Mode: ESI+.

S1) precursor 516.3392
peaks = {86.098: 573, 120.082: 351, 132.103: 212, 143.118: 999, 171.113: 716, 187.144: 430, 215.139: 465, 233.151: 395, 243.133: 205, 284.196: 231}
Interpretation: C24H46N5O7+; most likely C24H45N5O7 as [M+H]+. No structure assigned. Class: Carboxylic acids and derivatives. Estimated probability 0.95. RT = 260 s.
Peak formulas, by exact mass: m/z 132.103 C6H14NO2+ | m/z 143.118 C7H15N2O+ | m/z 171.113 C8H15N2O2+ | m/z 233.151 C10H21N2O4+ | m/z 243.133 C9H17N5O3+•

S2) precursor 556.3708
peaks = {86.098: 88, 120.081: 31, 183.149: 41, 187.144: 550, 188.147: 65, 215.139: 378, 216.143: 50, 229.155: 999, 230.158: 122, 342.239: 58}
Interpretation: C27H50N5O7+; most likely C27H49N5O7 as [M+H]+. No structure assigned. Class: Polypeptides. Estimated probability 0.99. RT = 260 s.
Peak formulas, by exact mass: m/z 86.098 C5H12N+ | m/z 183.149 C10H19N2O+ | m/z 187.144 C9H19N2O2+ | m/z 215.139 C10H19N2O3+ | m/z 229.155 C11H21N2O3+

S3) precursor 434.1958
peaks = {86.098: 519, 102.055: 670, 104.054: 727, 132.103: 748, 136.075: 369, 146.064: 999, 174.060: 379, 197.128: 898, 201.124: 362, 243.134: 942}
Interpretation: C18H32N3O7S+; most likely C18H31N3O7S as [M+H]+. No structure assigned. Class: Carboxylic acids and derivatives. Estimated probability 0.97. RT = 263 s.
Peak formulas, by exact mass: m/z 102.055 C4H8NO2+ | m/z 132.103 C6H14NO2+ | m/z 136.075 C8H10NO+ | m/z 146.064 C6H12NOS+ | m/z 174.060 C7H12NO2S+ | m/z 197.128 C10H17N2O2+ | m/z 201.124 C9H17N2O3+
Possible structures for C18H31N3O7S [M+H]+ (probability): CSCCC(NC(C)=O)C(=O)NC(CCC(=O)O)C(=O)NC(CC(C)C)C(=O)O (in silico) (0.17) | CCC(C)C(NC(=O)C(CCC(=O)O)NC(=O)C(CCSC)NC(C)=O)C(=O)O (in silico) (0.04) | something else (0.79)

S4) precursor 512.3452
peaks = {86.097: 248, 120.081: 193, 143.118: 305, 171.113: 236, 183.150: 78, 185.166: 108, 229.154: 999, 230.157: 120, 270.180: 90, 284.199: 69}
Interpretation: C25H46N5O6+; most likely C25H45N5O6 as [M+H]+. No structure assigned. Estimated probability 0.92. RT = 265 s.
Peak formulas, by exact mass: m/z 86.097 C5H12N+ | m/z 120.081 C8H10N+ | m/z 143.118 C7H15N2O+ | m/z 171.113 C8H15N2O2+ | m/z 183.150 C10H19N2O+ | m/z 185.166 C10H21N2O+

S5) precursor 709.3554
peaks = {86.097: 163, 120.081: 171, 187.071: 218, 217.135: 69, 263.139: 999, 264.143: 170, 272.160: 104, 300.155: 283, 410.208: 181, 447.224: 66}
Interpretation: C36H49N6O9+; most likely C36H48N6O9 as [M+H]+. No structure assigned. Class: Polypeptides. Estimated probability 0.95. RT = 277 s.
Peak formulas, by exact mass: m/z 86.097 C5H12N+ | m/z 120.081 C8H10N+ | m/z 217.135 C13H17N2O+ | m/z 263.139 C14H19N2O3+ | m/z 272.160 C10H20N6O3+• | m/z 410.208 C23H28N3O4+ | m/z 447.224 C22H31N4O6+

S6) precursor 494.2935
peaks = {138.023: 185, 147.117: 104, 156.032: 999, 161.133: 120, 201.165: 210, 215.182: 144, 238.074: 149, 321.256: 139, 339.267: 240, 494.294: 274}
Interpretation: C27H44NO5S+; most likely C27H47NO7S as [M+H-2H2O]+. No structure assigned. Class: Steroids and steroid derivatives. Estimated probability 0.97. RT = 293 s.
Peak formulas, by exact mass: m/z 138.023 C3H8NO3S+ | m/z 147.117 C11H15+ | m/z 156.032 C3H10NO4S+ | m/z 161.133 C12H17+ | m/z 201.165 C15H21+ | m/z 238.074 C8H16NO5S+ | m/z 494.294 C27H44NO5S+ (precursor)
Possible structures for C27H47NO7S [M+H-2H2O]+ (probability): CC(CCC(=O)NC(CO)CS(=O)(=O)O)C1CCC2C3C(O)CC4CC(O)CCC4(C)C3CCC12C (in silico) (0.11) | CC(CCC(=O)NCC(O)CS(=O)(=O)O)C1CCC2C3C(O)CC4CC(O)CCC4(C)C3CCC12C (in silico) (0.08) | CC(CCC(=O)NC(CO)CS(=O)(=O)O)C1CCC2C3CCC4CC(O)CCC4(C)C3CC(O)C12C (0.04) | something else (0.77)

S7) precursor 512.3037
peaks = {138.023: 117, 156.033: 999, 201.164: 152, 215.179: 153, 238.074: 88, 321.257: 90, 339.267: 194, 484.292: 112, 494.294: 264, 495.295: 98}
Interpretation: Ion formula C27H46NO6S+; adduct and structure open. Class: Steroids and steroid derivatives. Estimated probability 0.99. RT = 293 s.
Peak formulas, by exact mass: m/z 138.023 C3H8NO3S+ | m/z 156.033 C3H10NO4S+ | m/z 201.164 C15H21+ | m/z 238.074 C8H16NO5S+ | m/z 494.294 C27H44NO5S+ (H2O lost)

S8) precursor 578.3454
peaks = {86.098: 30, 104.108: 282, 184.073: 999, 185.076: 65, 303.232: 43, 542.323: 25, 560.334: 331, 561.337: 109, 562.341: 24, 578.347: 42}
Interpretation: C28H53NO9P+; most likely C28H52NO9P as [M+H]+. No structure assigned. Class: Glycerophospholipids. Estimated probability 0.99. RT = 297 s.
Peak formulas, by exact mass: m/z 104.108 C5H14NO+ | m/z 184.073 C5H15NO4P+ | m/z 303.232 C20H31O2+ | m/z 578.347 C28H53NO9P+ (precursor)

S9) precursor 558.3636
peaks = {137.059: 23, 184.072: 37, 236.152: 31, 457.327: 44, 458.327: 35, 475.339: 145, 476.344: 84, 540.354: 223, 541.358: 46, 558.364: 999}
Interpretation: Not annotated. RT = 313 s

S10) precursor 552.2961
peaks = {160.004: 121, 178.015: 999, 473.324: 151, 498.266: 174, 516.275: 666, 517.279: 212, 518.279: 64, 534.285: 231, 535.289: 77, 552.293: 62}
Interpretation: C27H47NNaO7S+; most likely C27H47NO7S as [M+Na]+. No structure assigned. Class: Steroids and steroid derivatives. Estimated probability 0.98. RT = 316 s.
Possible structures for C27H47NO7S [M+Na]+ (probability): CC(CCC(=O)NC(CO)CS(=O)(=O)O)C1CCC2C3CCC4CC(O)CCC4(C)C3CC(O)C12C (0.30) | CC(CCC(=O)NC(CO)CS(=O)(=O)O)C1CCC2C3C(O)CC4CC(O)CCC4(C)C3CCC12C (in silico) (0.11) | something else (0.59)

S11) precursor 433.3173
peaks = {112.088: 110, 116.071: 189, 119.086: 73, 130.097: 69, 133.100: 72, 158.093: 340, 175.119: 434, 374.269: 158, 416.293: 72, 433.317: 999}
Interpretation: C24H41N4O3+; most likely C24H40N4O3 as [M+H]+. No structure assigned. Class: Carboxylic acids and derivatives. Estimated probability 0.97. RT = 333 s.
Peak formulas, by exact mass: m/z 112.088 C5H10N3+ | m/z 116.071 C5H10NO2+ | m/z 119.086 C9H11+ | m/z 130.097 C5H12N3O+ | m/z 158.093 C6H12N3O2+ | m/z 175.119 C6H15N4O2+ | m/z 374.269 C23H36NO3+ (CH5N3 lost) | m/z 416.293 C24H38N3O3+ (NH3 lost) | m/z 433.317 C24H41N4O3+ (precursor)

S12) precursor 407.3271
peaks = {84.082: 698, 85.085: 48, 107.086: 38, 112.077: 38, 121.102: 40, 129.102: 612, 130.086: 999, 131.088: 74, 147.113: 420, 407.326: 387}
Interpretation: C24H43N2O3+; most likely C24H42N2O3 as [M+H]+. No structure assigned. Estimated probability 0.97. RT = 338 s.
Peak formulas, by exact mass: m/z 121.102 C9H13+ | m/z 129.102 C6H13N2O+ | m/z 130.086 C6H12NO2+ | m/z 147.113 C6H15N2O2+ | m/z 407.326 C24H43N2O3+ (precursor)

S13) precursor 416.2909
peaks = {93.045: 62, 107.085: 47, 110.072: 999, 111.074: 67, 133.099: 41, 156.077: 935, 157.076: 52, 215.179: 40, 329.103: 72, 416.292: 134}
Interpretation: C24H38N3O3+; most likely C24H37N3O3 as [M+H]+. No structure assigned. Class: Carboxylic acids and derivatives. Estimated probability 0.97. RT = 340 s.
Peak formulas, by exact mass: m/z 93.045 C5H5N2+ | m/z 107.085 C8H11+ | m/z 110.072 C5H8N3+ | m/z 156.077 C6H10N3O2+ | m/z 157.076 C10H9N2+ | m/z 416.292 C24H38N3O3+ (precursor)

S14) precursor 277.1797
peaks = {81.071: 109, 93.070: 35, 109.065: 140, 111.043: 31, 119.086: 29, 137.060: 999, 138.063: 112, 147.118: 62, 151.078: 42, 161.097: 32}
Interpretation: Ion formula C17H25O3+; adduct and structure open. Estimated probability 1.00. RT = 341 s.
Peak formulas, by exact mass: m/z 81.071 C6H9+ | m/z 109.065 C7H9O+ | m/z 137.060 C8H9O2+ | m/z 147.118 C11H15+

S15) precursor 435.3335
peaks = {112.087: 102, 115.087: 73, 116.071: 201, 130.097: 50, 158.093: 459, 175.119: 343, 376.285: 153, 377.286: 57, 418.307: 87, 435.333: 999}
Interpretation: C24H43N4O3+; most likely C24H42N4O3 as [M+H]+. No structure assigned. Class: Carboxylic acids and derivatives. Estimated probability 0.97. RT = 343 s.
Peak formulas, by exact mass: m/z 112.087 C5H10N3+ | m/z 115.087 C5H11N2O+ | m/z 116.071 C5H10NO2+ | m/z 130.097 C5H12N3O+ | m/z 158.093 C6H12N3O2+ | m/z 175.119 C6H15N4O2+ | m/z 376.285 C23H38NO3+ (CH5N3 lost) | m/z 418.307 C24H40N3O3+ (NH3 lost) | m/z 435.333 C24H43N4O3+ (precursor)

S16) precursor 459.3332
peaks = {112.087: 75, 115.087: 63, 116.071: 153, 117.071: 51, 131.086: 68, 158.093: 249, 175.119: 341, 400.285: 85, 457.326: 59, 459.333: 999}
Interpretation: C26H43N4O3+; most likely C26H42N4O3 as [M+H]+. No structure assigned. Class: Carboxylic acids and derivatives. Estimated probability 0.99. RT = 345 s.
Peak formulas, by exact mass: m/z 112.087 C5H10N3+ | m/z 115.087 C5H11N2O+ | m/z 116.071 C5H10NO2+ | m/z 131.086 C10H11+ | m/z 158.093 C6H12N3O2+ | m/z 175.119 C6H15N4O2+ | m/z 400.285 C25H38NO3+ (CH5N3 lost)

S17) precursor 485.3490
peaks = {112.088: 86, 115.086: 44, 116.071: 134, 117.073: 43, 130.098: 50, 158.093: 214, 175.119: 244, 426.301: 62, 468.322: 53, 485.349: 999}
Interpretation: [M+H]+ of FA 22:6 amide of arginine, C28H44N4O3; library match, given at the level the spectrum supports. Double-bond position and branching are not determined. Compound class: N-acyl amide. RT = 356 s.
Peak formulas, by exact mass: m/z 112.088 C5H10N3+ | m/z 115.086 C5H11N2O+ | m/z 116.071 C5H10NO2+ | m/z 130.098 C5H12N3O+ | m/z 158.093 C6H12N3O2+ | m/z 175.119 C6H15N4O2+ | m/z 426.301 C27H40NO3+ (CH5N3 lost) | m/z 485.349 C28H45N4O3+ (precursor)

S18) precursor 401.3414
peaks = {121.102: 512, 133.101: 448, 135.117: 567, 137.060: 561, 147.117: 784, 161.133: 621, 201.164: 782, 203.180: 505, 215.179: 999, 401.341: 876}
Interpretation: Ion formula C27H45O2+; adduct and structure open. Class: Steroids and steroid derivatives. Estimated probability 0.99. RT = 361 s.
Peak formulas, by exact mass: m/z 121.102 C9H13+ | m/z 133.101 C10H13+ | m/z 135.117 C10H15+ | m/z 137.060 C8H9O2+ | m/z 147.117 C11H15+ | m/z 161.133 C12H17+ | m/z 201.164 C15H21+ | m/z 203.180 C15H23+ | m/z 215.179 C16H23+ | m/z 401.341 C27H45O2+ (precursor)
Possible structures (probability): CC(CCCC(CO)CO)C1CCC2C3C(O)CC4CC(O)CCC4(C)C3CCC12C as [M+H-2H2O]+ (0.07) | 3beta-Hydroxy-5beta-cholestan-26-oic acid, CC(CCCC(C)C1CCC2C3CCC4CC(O)CCC4(C)C3CCC12C)C(=O)O as [M+H-H2O]+ (0.03) | CC(CCCC(CO)CO)C1CCC2C3CCC4CC(O)CCC4(C)C3CC(O)C12C as [M+H-2H2O]+ (in silico) (0.03) | something else (0.87)

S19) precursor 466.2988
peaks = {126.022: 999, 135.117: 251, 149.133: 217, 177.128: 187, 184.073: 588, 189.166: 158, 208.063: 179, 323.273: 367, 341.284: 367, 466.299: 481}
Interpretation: The ion is best explained as C26H44NO4S+. RT = 363 s.
Peak formulas, by exact mass: m/z 126.022 C2H8NO3S+ | m/z 135.117 C10H15+ | m/z 149.133 C11H17+ | m/z 177.128 C12H17O+ | m/z 184.073 C9H12O4+• | m/z 341.284 C24H37O+ | m/z 466.299 C26H44NO4S+ (precursor)

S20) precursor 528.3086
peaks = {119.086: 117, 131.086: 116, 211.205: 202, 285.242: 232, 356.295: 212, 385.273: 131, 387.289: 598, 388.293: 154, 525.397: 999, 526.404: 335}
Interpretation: Lipid: LPE 22:5 (C27H46NO7P, [M+H]+). RT = 387 s.
Peak formulas, by exact mass: m/z 119.086 C9H11+ | m/z 131.086 C10H11+ | m/z 356.295 C24H38NO+ | m/z 385.273 C18H42O6P+

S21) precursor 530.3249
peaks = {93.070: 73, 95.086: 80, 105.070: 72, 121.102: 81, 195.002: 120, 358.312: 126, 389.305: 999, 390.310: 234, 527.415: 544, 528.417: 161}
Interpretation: Lipid: LPE 22:4 (C27H48NO7P, [M+H]+). RT = 401 s.
Peak formulas, by exact mass: m/z 93.070 C7H9+ | m/z 95.086 C7H11+ | m/z 105.070 C8H9+ | m/z 121.102 C9H13+ | m/z 358.312 C24H40NO+

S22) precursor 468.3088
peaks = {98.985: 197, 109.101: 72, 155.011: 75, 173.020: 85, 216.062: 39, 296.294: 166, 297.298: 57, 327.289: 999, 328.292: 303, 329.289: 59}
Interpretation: [M+H]+ of LPE 17:0, C22H46NO7P (rule-based lipid annotation). The spectrum gives chain length, not branching or attachment site. RT = 402 s.
Peak formulas, by exact mass: m/z 98.985 H4O4P+ | m/z 109.101 C8H13+ | m/z 155.011 C3H8O5P+

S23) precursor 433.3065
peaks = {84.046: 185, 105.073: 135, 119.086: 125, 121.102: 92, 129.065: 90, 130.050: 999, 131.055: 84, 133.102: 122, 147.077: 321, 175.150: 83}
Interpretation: Lipid FA 20:4 amide of glutamine (C25H40N2O4, [M+H]+), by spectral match. (N-acyl amide). RT = 407 s.
Peak formulas, by exact mass: m/z 84.046 C4H6NO+ | m/z 119.086 C9H11+ | m/z 121.102 C9H13+ | m/z 129.065 C5H9N2O2+ | m/z 130.050 C5H8NO3+ | m/z 133.102 C10H13+ | m/z 147.077 C5H11N2O3+ | m/z 175.150 C13H19+

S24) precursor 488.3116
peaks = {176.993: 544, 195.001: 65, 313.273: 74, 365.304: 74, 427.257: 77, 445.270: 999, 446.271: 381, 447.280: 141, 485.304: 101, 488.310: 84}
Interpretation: Lipid LPE O-18:1 (C23H48NO6P, [M+Na]+); chains and positions are not fixed. Another ion of the same compound would help confirm this. Estimated probability 0.91. RT = 432 s.
Peak formulas, by exact mass: m/z 176.993 C3H7NaO5P+ | m/z 365.304 C21H42NaO3+ | m/z 445.270 C21H43NaO6P+ (C2H5N lost) | m/z 488.310 C23H48NNaO6P+ (precursor)

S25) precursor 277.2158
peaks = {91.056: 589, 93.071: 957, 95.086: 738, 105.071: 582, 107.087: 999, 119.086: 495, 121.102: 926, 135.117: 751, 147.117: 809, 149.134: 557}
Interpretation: Ion formula C18H29O2+; adduct and structure open. Estimated probability 1.00. RT = 439 s.
Peak formulas, by exact mass: m/z 93.071 C7H9+ | m/z 95.086 C7H11+ | m/z 105.071 C8H9+ | m/z 107.087 C8H11+ | m/z 119.086 C9H11+ | m/z 121.102 C9H13+ | m/z 135.117 C10H15+ | m/z 147.117 C11H15+

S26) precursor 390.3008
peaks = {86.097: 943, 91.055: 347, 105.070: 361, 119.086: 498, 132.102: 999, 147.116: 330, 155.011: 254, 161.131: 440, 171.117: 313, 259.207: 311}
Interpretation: C24H39NO3, [M+H]+: FA 18:4 amide of leucine or an isomer (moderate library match). Class: N-acyl amide. RT = 447 s.
Peak formulas, by exact mass: m/z 86.097 C5H12N+ | m/z 91.055 C7H7+ | m/z 105.070 C8H9+ | m/z 119.086 C9H11+ | m/z 132.102 C6H14NO2+ | m/z 171.117 C13H15+ | m/z 259.207 C18H27O+

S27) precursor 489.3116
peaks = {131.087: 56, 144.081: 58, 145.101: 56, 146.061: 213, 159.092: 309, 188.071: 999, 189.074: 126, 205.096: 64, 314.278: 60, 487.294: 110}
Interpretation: FA 20:5 amide of tryptophan, C31H40N2O3, [M+H]+ (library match). Belongs to N-acyl amide. RT = 449 s.
Peak formulas, by exact mass: m/z 131.087 C10H11+ | m/z 144.081 C10H10N+ | m/z 145.101 C11H13+ | m/z 146.061 C9H8NO+ | m/z 159.092 C10H11N2+ | m/z 188.071 C11H10NO2+

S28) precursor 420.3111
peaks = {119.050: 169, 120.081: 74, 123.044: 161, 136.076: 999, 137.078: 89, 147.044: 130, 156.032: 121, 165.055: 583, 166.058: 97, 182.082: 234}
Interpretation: Neutral formula C25H41NO4 ([M+H]+); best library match Tyr-C16:0, SMILES CCCCCCCCCCCCCCCC(=O)NC(Cc1ccc(O)cc1)C(=O)O. Chain isomers are possible. Compound class: Organic acids and derivatives / Carboxylic acids and derivatives. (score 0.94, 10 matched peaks). RT = 450 s.
Peak formulas, by exact mass: m/z 119.050 C8H7O+ | m/z 123.044 C7H7O2+ | m/z 136.076 C8H10NO+ | m/z 147.044 C9H7O2+ | m/z 165.055 C9H9O3+ | m/z 182.082 C9H12NO3+

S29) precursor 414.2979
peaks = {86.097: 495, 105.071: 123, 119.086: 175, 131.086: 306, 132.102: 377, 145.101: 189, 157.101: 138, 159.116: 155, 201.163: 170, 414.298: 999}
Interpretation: C24H41NNaO3+; most likely C24H41NO3 as [M+Na]+. No structure assigned. Class: Carboxylic acids and derivatives. Another ion of the same compound would help confirm this. Estimated probability 0.92. RT = 461 s.
Peak formulas, by exact mass: m/z 86.097 C5H12N+ | m/z 105.071 C8H9+ | m/z 119.086 C9H11+ | m/z 131.086 C10H11+ | m/z 132.102 C6H14NO2+ | m/z 145.101 C11H13+ | m/z 157.101 C12H13+ | m/z 414.298 C24H41NNaO3+ (precursor)

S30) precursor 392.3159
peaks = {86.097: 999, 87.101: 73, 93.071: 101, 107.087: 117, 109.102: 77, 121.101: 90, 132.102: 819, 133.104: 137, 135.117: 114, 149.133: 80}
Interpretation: C24H42NO3+; most likely C24H41NO3 as [M+H]+. No structure assigned. Class: Carboxylic acids and derivatives. Estimated probability 0.98. RT = 461 s.
Peak formulas, by exact mass: m/z 86.097 C5H12N+ | m/z 107.087 C8H11+ | m/z 109.102 C8H13+ | m/z 121.101 C9H13+ | m/z 132.102 C6H14NO2+ | m/z 135.117 C10H15+ | m/z 149.133 C11H17+

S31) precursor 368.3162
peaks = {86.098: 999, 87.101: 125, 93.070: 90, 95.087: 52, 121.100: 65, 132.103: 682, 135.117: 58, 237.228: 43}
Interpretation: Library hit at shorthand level: FA 16:1 amide of leucine | C22H41NO3 | [M+H]+. Belongs to N-acyl amide. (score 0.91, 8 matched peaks). RT = 470 s.
Peak formulas, by exact mass: m/z 93.070 C7H9+ | m/z 132.103 C6H14NO2+ | m/z 135.117 C10H15+

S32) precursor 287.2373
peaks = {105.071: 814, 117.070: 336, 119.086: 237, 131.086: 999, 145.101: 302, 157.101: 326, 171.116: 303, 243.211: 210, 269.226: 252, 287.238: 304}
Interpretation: Ion formula C20H31O+; adduct and structure open. Estimated probability 1.00. RT = 479 s.
Peak formulas, by exact mass: m/z 105.071 C8H9+ | m/z 117.070 C9H9+ | m/z 119.086 C9H11+ | m/z 131.086 C10H11+ | m/z 145.101 C11H13+ | m/z 157.101 C12H13+ | m/z 243.211 C18H27+ (C2H4O lost) | m/z 287.238 C20H31O+ (precursor)

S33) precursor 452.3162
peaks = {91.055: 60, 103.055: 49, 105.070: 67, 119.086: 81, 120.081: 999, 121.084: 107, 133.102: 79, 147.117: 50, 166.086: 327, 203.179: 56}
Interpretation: C29H42NO3+; most likely C29H41NO3 as [M+H]+. No structure assigned. Class: Carboxylic acids and derivatives. Estimated probability 0.98. RT = 481 s.
Peak formulas, by exact mass: m/z 91.055 C7H7+ | m/z 103.055 C8H7+ | m/z 105.070 C8H9+ | m/z 119.086 C9H11+ | m/z 120.081 C8H10N+ | m/z 133.102 C10H13+ | m/z 147.117 C11H15+ | m/z 166.086 C9H12NO2+

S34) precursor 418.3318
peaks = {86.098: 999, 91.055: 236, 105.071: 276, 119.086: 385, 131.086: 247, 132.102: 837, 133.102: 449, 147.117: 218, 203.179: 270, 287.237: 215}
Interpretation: C26H44NO3+; most likely C26H43NO3 as [M+H]+. No structure assigned. Class: Carboxylic acids and derivatives. Estimated probability 0.94. RT = 481 s.
Peak formulas, by exact mass: m/z 86.098 C5H12N+ | m/z 91.055 C7H7+ | m/z 105.071 C8H9+ | m/z 119.086 C9H11+ | m/z 131.086 C10H11+ | m/z 132.102 C6H14NO2+ | m/z 133.102 C10H13+ | m/z 147.117 C11H15+ | m/z 203.179 C15H23+ | m/z 287.237 C20H31O+

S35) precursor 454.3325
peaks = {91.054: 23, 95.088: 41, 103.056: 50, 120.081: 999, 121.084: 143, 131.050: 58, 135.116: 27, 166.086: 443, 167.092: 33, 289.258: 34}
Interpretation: C29H43NO3, seen as [M+H]+: FA 20:3 amide of phenylalanine. The chain is known only by its carbons and double bonds. Class: N-acyl amide. RT = 494 s.
Peak formulas, by exact mass: m/z 91.054 C7H7+ | m/z 120.081 C8H10N+ | m/z 131.050 C9H7O+ | m/z 166.086 C9H12NO2+

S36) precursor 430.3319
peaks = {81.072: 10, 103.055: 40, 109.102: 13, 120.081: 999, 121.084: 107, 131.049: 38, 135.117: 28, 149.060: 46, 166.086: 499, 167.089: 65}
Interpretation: C27H44NO3+; most likely C27H43NO3 as [M+H]+. No structure assigned. Class: Carboxylic acids and derivatives. Estimated probability 1.00. RT = 506 s.
Peak formulas, by exact mass: m/z 103.055 C8H7+ | m/z 120.081 C8H10N+ | m/z 149.060 C9H9O2+ | m/z 166.086 C9H12NO2+

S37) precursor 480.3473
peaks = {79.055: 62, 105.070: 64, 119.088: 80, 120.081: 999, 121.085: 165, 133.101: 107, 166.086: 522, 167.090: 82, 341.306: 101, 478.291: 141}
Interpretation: C31H46NO3+; most likely C31H45NO3 as [M+H]+. No structure assigned. Class: Carboxylic acids and derivatives. Estimated probability 0.97. RT = 508 s.
Peak formulas, by exact mass: m/z 79.055 C6H7+ | m/z 105.070 C8H9+ | m/z 120.081 C8H10N+ | m/z 133.101 C10H13+ | m/z 166.086 C9H12NO2+ | m/z 341.306 C21H41O3+

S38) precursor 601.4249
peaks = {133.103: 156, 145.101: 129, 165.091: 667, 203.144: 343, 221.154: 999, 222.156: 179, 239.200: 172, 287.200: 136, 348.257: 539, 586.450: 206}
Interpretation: Ion formula C40H57O4+; adduct and structure open. Class: Prenol lipids. Estimated probability 0.90. RT = 535 s.
Peak formulas, by exact mass: m/z 145.101 C11H13+ | m/z 165.091 C10H13O2+ | m/z 203.144 C14H19O+ | m/z 221.154 C14H21O2+ | m/z 239.200 C15H27O2+

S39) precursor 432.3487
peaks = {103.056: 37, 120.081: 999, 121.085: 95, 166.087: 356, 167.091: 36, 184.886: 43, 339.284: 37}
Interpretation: Level 2: C27H45NO3 | [M+H]+ | CCCCCCCCCCCCCCCCCC(=O)NC(Cc1ccccc1)C(=O)O Chain, branch and double-bond positions are not determined. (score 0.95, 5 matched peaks). RT = 536 s.
Peak formulas, by exact mass: m/z 120.081 C8H10N+ | m/z 166.087 C9H12NO2+

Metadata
Organism or sample type: Kyphosus hawaiiensis
Mass spectrometer: maXis
Preparation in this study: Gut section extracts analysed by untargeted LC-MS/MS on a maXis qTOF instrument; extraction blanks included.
Treatment: Sargassum diet
Material: gut (foregut or midgut)
Setting: farmed
Dataset: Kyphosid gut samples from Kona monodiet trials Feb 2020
Tags: fish, seaweed, digestion, metabolomics
Repository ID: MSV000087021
